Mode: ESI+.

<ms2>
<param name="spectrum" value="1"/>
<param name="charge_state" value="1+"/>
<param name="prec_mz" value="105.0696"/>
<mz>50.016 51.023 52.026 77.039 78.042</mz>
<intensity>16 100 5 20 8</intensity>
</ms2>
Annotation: Ion formula C8H9+; adduct and structure open. Retention time: 36 s.
Assigned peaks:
- 51.023 C4H3+ loss of C4H6
- 77.039 C6H5+ loss of C2H4

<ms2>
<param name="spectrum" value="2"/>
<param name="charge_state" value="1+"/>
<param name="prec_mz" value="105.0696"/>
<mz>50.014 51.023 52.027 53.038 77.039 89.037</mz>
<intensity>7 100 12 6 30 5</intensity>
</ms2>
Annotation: Ion formula C8H9+; adduct and structure open. Retention time: 39 s.
Assigned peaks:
- 51.023 C4H3+ loss of C4H6
- 53.038 C4H5+ loss of C4H4
- 77.039 C6H5+ loss of C2H4
- 89.037 C7H5+ loss of CH4

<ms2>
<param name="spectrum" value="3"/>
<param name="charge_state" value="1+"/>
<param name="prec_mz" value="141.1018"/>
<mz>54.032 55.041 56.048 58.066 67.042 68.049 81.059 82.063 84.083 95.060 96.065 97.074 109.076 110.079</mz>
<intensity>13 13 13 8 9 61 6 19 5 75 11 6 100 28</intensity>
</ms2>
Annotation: Ion formula C7H13N2O+; adduct and structure open. Retention time: 18 s.
Assigned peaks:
- 56.048 C3H6N+ loss of C4H7NO
- 58.066 C3H8N+ loss of C4H5NO
- 68.049 C4H6N+ loss of C3H7NO
- 95.060 C5H7N2+ loss of C2H6O
- 109.076 C6H9N2+ loss of CH4O

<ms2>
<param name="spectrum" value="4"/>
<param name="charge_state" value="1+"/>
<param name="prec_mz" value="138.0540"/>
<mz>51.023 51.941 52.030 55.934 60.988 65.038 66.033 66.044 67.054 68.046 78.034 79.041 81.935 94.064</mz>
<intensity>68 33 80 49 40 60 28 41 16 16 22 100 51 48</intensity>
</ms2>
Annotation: Ion formula C7H8NO2+; adduct and structure open. Retention time: 13 s.
Assigned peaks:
- 51.023 C4H3+ loss of C3H5NO2
- 65.038 C5H5+ loss of C2H3NO2
- 66.033 C4H4N+ loss of C3H4O2
- 67.054 C5H7+ loss of C2HNO2
- 78.034 C5H4N+ loss of C2H4O2
- 94.064 C6H8N+ loss of CO2

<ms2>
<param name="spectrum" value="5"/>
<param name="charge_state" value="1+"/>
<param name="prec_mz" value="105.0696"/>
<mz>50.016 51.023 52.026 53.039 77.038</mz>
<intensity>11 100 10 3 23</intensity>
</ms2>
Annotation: Ion formula C8H9+; adduct and structure open. Retention time: 38 s.
Assigned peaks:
- 51.023 C4H3+ loss of C4H6
- 77.038 C6H5+ loss of C2H4

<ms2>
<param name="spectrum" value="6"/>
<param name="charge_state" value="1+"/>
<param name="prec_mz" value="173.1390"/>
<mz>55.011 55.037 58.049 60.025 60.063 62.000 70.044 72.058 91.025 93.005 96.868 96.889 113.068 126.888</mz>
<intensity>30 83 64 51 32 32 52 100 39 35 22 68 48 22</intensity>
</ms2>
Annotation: Unassigned. Retention time: 20 s.

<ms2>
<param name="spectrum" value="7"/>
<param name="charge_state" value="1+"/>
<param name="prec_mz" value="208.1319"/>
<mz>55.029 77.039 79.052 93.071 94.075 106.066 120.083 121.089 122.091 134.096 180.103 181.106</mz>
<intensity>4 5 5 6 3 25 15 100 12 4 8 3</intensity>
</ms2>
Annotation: Ion formula C12H18NO2+; adduct and structure open. Retention time: 48 s.
Assigned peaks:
- 77.039 C6H5+ loss of C6H13NO2
- 93.071 C7H9+ loss of C5H9NO2
- 106.066 C7H8N+ loss of C5H10O2
- 134.096 C9H12N+ loss of C3H6O2
- 180.103 C10H14NO2+ loss of C2H4

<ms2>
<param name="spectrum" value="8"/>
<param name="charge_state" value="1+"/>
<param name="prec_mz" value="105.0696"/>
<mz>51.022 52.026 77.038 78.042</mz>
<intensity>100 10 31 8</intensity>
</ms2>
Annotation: Ion formula C8H9+; adduct and structure open. Retention time: 40 s.
Assigned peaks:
- 51.022 C4H3+ loss of C4H6
- 77.038 C6H5+ loss of C2H4

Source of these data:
Source given for the study: Marine sponges, algae and tunicates
Study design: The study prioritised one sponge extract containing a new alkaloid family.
Extract: n-BuOH partition of EtOH extract
Material: marine sponge n-BuOH extract
Method: UPLC-QTOF MS/MS, Agilent 6545
Data set: Marine Specimens Lab
